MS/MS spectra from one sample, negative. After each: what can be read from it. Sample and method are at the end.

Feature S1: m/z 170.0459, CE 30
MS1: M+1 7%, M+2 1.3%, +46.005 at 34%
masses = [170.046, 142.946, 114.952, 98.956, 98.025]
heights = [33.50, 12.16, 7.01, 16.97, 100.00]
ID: Ion C7H8NO4-, likely [M-H]- of C7H9NO4; structure open. Estimated probability 0.90. Observed at 106 s.
Ranked candidates for C7H9NO4 [M-H]-: 6% 3'-hydroxy-N-(2-oxo-2,5-dihydrofuran-4-yl)propionamide, O=C(CCO)NC1=CC(=O)OC1; 3% CC(=O)C(O)N1C(=O)CCC1=O (in silico); 3% 3-(2,5-dioxopyrrolidin-3-yl)propanoic acid, O=C(O)CCC1CC(=O)NC1=O; 88% something else
Fragment ions: 98.025 = C4H4NO2-; 170.046 = precursor

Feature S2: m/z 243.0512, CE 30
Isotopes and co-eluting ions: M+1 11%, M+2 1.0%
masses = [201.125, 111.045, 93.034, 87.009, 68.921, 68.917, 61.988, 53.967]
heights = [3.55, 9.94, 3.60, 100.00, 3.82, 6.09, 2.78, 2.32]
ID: Ion C10H11O7-, likely [M-H]- of C10H12O7; structure open. Estimated probability 0.94. Observed at 124 s.
Ranked candidates for C10H12O7 [M-H]-: 43% C=C(OC1CC(C(=O)O)=CC(O)C1O)C(=O)O; 5% CC1(C(=O)O)OC2C=C(C(=O)O)CC(O)C2O1 (in silico); 4% C=C(OC1C(O)CC=C(C(=O)O)C1O)C(=O)O; 48% something else
Fragment ions: 87.009 = C3H3O3-; 111.045 = C6H7O2-

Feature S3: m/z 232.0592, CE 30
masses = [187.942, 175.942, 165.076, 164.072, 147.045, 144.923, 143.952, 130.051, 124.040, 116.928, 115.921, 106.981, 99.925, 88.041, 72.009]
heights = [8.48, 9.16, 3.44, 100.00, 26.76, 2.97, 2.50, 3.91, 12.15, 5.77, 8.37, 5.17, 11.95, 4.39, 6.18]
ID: C9H11NO2, seen as [M-H+HCOONa]-; assigned to Phenylalanine, NC(Cc1ccccc1)C(=O)O. Class: Carboxylic acids and derivatives. This ion alone may not settle the call. Estimated probability 0.90. Observed at 155 s.
Fragment ions: 72.009 = C2H2NO2-; 88.041 = C3H6NO2-; 124.040 = C6H6NO2-; 147.045 = C9H7O2- (piece *C(Cc1ccccc1)C(=O)O); 164.072 = C9H10NO2-

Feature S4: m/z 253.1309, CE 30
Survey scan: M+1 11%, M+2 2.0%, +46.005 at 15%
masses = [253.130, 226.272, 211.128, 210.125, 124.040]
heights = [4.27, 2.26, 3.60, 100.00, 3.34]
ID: Ion C11H17N4O3-, likely [M-H]- of C11H18N4O3; structure open. Estimated probability 0.96. Observed at 165 s.
Ranked candidates for C11H18N4O3 [M-H]-: 7% NC(=O)CN1CCC(NC(=O)C2CCCN2)C1=O; 3% NC(=O)NCCCC1NC(=O)C2CCCN2C1=O (in silico); 90% something else
Fragment ions: 210.125 = C10H16N3O2-; 253.130 = precursor

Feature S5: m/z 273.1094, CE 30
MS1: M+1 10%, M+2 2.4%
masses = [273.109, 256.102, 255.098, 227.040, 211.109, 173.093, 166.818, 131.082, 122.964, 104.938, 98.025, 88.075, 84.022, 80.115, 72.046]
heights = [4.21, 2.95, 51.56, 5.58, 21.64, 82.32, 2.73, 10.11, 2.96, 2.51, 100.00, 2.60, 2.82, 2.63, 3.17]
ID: Ion C11H17N2O6-, likely [M-H]- of C11H18N2O6; structure open. Class: Carboxylic acids and derivatives. Estimated probability 1.00. Observed at 114 s.
Ranked candidates for C11H18N2O6 [M-H]-: 6% CC(=O)NCCCC(NC(=O)CCC(=O)O)C(=O)O (in silico); 5% CC(=O)NC(CCCNC(=O)CCC(=O)O)C(=O)O (in silico); 89% something else
Fragment ions: 98.025 = C4H4NO2-; 131.082 = C5H11N2O2-; 173.093 = C7H13N2O3-; 211.109 = C10H15N2O3-; 255.098 = C11H15N2O5-; 273.109 = precursor

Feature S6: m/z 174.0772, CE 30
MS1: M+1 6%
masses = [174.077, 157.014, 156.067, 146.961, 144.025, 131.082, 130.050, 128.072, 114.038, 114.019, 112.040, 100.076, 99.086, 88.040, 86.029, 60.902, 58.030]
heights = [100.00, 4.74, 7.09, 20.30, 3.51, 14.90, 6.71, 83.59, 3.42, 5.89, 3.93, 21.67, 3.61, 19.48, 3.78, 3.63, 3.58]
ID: Ion formula C7H12NO4-; adduct and structure open. Estimated probability 1.00. Observed at 106 s.
Fragment ions: 58.030 = C2H4NO-; 88.040 = C3H6NO2-; 100.076 = C5H10NO-; 112.040 = C5H6NO2-; 114.019 = C4H4NO3-; 128.072 = C6H10NO2-; 130.050 = C5H8NO3-; 156.067 = C7H10NO3-; 174.077 = precursor

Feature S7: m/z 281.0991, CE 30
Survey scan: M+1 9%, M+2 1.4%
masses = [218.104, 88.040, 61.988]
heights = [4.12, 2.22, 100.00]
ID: Ion formula C9H17N2O8-; adduct and structure open. Estimated probability 0.96. Observed at 202 s.

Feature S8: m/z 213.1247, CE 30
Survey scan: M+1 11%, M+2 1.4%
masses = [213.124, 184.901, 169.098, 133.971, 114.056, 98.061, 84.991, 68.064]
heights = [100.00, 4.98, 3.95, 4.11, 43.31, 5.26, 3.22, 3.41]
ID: Ion C10H17N2O3-, likely [M-H]- of C10H18N2O3; structure open. Class: Carboxylic acids and derivatives. Estimated probability 0.97. Observed at 142 s.
Ranked candidates for C10H18N2O3 [M-H]-: 13% Valylproline, CC(C)C(N)C(=O)N1CCCC1C(=O)O; 9% 1-(4-amino-2-methylbutanoyl)pyrrolidine-2-carboxylic acid, CC(CCN)C(=O)N1CCCC1C(=O)O; 3% 1-(4-aminopentanoyl)pyrrolidine-2-carboxylic acid, CC(N)CCC(=O)N1CCCC1C(=O)O; 75% something else
Fragment ions: 98.061 = C5H8NO-; 114.056 = C5H8NO2-; 169.098 = C8H13N2O2-; 213.124 = precursor

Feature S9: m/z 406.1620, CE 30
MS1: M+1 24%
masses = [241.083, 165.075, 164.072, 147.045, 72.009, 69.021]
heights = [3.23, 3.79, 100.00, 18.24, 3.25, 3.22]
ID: Formula C19H25N3O7 ([M-H]-), rings plus double bonds: 9. No structure assigned. Observed at 155 s.
Fragment ions: 147.045 = C9H7O2-; 164.072 = C9H10NO2-

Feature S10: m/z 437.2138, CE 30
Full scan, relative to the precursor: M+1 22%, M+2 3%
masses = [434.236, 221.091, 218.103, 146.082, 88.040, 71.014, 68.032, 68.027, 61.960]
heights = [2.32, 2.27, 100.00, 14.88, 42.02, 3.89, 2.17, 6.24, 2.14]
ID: Ion formula C18H33N2O10-; adduct and structure open. Class: Organooxygen compounds. Estimated probability 1.00. Observed at 205 s.
Fragment ions: 88.040 = C3H6NO2-; 146.082 = C6H12NO3-; 218.103 = C9H16NO5-

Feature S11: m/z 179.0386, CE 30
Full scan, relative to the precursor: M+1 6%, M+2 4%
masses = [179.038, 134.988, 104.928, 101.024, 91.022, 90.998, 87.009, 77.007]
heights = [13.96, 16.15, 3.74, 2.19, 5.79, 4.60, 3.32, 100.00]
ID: Ion C6H11O4S-, likely [M-H]- of C6H12O4S; structure open. Estimated probability 0.98. Observed at 128 s.
Ranked candidates for C6H12O4S [M-H]-: 14% 2-hydroxy-3-(2-hydroxyethylsulfanyl)-2-methylpropanoic acid, CC(O)(CSCCO)C(=O)O; 12% 2-hydroxy-4-(2-hydroxyethylsulfanyl)butanoic acid, O=C(O)C(O)CCSCCO; 5% O=C(O)C(O)CSCCCO (in silico); 69% something else
Fragment ions: 77.007 = C2H5OS-; 91.022 = C3H7OS-; 179.038 = precursor

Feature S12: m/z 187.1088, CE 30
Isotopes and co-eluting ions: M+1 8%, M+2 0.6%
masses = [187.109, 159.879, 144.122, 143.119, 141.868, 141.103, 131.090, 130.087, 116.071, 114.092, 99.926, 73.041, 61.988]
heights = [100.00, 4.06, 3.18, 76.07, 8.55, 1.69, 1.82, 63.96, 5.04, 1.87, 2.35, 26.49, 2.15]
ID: Gly-Leu, C8H16N2O3, [M-H]-, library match (level 2). SMILES CC(C)CC(N=C(O)CN)C(=O)O Ambiguous: Gly-Ile (CCC(C)C(NC(=O)CN)C(=O)O) fits too. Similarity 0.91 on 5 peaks. Observed at 194 s.
Fragment ions: 73.041 = C2H5N2O-; 114.092 = C6H12NO-; 130.087 = C6H12NO2-; 141.103 = C7H13N2O-; 143.119 = C7H15N2O-; 187.109 = precursor

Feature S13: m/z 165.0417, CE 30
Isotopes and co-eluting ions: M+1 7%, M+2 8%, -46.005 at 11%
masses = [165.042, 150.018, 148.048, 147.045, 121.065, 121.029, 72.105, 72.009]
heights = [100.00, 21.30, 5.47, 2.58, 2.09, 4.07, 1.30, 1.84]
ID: Ion formula C6H5N4O2-; adduct and structure open. Estimated probability 0.97. Observed at 99 s.
Fragment ions: 72.009 = C2H2NO2-; 165.042 = precursor

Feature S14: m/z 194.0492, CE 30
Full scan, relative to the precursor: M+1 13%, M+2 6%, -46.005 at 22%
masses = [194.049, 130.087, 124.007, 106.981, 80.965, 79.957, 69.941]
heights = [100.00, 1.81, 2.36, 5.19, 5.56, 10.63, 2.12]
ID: Ion formula C6H12NO4S-; adduct and structure open. Estimated probability 1.00. Observed at 98 s.
Fragment ions: 80.965 = HO3S-; 106.981 = C2H3O3S-; 124.007 = C2H6NO3S-; 130.087 = C6H12NO2-; 194.049 = precursor

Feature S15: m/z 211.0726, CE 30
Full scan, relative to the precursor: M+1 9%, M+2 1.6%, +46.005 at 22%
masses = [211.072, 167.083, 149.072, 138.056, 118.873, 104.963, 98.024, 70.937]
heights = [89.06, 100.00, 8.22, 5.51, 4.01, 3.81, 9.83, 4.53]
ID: Ion C9H11N2O4-, likely [M-H]- of C9H12N2O4; structure open. Estimated probability 0.97. Observed at 113 s.
Fragment ions: 98.024 = C4H4NO2-; 138.056 = C7H8NO2-; 149.072 = C8H9N2O-; 167.083 = C8H11N2O2-; 211.072 = precursor

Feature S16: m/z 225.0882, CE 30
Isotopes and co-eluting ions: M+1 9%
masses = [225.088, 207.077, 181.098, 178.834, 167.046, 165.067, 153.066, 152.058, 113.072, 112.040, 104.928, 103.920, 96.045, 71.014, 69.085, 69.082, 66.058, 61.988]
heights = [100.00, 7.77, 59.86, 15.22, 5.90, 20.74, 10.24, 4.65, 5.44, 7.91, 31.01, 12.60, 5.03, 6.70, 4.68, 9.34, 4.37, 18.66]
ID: Ion formula C10H13N2O4-; adduct and structure open. Class: Carboxylic acids and derivatives. Estimated probability 1.00. Observed at 186 s.
Fragment ions: 71.014 = C3H3O2-; 96.045 = C5H6NO-; 112.040 = C5H6NO2-; 113.072 = C5H9N2O-; 153.066 = C7H9N2O2-; 165.067 = C8H9N2O2-; 167.046 = C7H7N2O3-; 181.098 = C9H13N2O2-; 207.077 = C10H11N2O3-; 225.088 = precursor

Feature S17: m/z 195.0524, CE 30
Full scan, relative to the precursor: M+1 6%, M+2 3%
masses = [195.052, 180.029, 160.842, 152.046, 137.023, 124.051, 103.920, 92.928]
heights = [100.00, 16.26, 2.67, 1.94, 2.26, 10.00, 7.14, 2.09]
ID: Ion C7H7N4O3-, likely [M-H]- of C7H8N4O3; structure open. Class: Imidazopyrimidines. Estimated probability 0.99. Observed at 129 s.
Ranked candidates for C7H8N4O3 [M-H]-: 44% 6,8-dihydroxy-3,7-dimethylpurin-2-one, Cn1c(=O)[nH]c(=O)c2c1[nH]c(=O)n2C; 17% Cn1c(=O)[nH]c(=O)c2[nH]c(=O)n(C)c21; 8% 1,7-dimethyluric acid, Cn1c(=O)[nH]c2[nH]c(=O)n(C)c2c1=O; 31% something else
Fragment ions: 124.051 = C5H6N3O-; 137.023 = C5H3N3O2-•; 152.046 = C6H6N3O2-; 180.029 = C6H4N4O3-•; 195.052 = precursor

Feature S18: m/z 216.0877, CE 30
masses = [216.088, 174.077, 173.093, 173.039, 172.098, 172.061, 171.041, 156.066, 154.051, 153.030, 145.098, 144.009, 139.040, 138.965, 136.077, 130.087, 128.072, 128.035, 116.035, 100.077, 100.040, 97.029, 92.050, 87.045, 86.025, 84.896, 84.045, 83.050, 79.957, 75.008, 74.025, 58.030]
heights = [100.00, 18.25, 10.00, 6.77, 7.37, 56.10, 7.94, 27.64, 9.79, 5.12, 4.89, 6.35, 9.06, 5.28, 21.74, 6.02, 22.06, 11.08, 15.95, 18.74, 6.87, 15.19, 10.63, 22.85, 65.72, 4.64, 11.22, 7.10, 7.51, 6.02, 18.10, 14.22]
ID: Ion formula C9H14NO5-; adduct and structure open. Estimated probability 1.00. Observed at 98 s.
Fragment ions: 58.030 = C2H4NO-; 74.025 = C2H4NO2-; 75.008 = C2H3O3-; 83.050 = C5H7O-; 84.045 = C4H6NO-; 86.025 = C3H4NO2-; 87.045 = C4H7O2-; 92.050 = C6H6N-; 97.029 = C5H5O2-; 100.040 = C4H6NO2-; 100.077 = C5H10NO-; 116.035 = C4H6NO3-; 128.035 = C5H6NO3-; 128.072 = C6H10NO2-; 130.087 = C6H12NO2-; 136.077 = C8H10NO-; 139.040 = C7H7O3-; 154.051 = C7H8NO3-; 156.066 = C7H10NO3-; 172.061 = C7H10NO4-; 172.098 = C8H14NO3-; 174.077 = C7H12NO4-; 216.088 = precursor

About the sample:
Mass spectrometer: Thermo Scientific Q Exactive Plus
Accession: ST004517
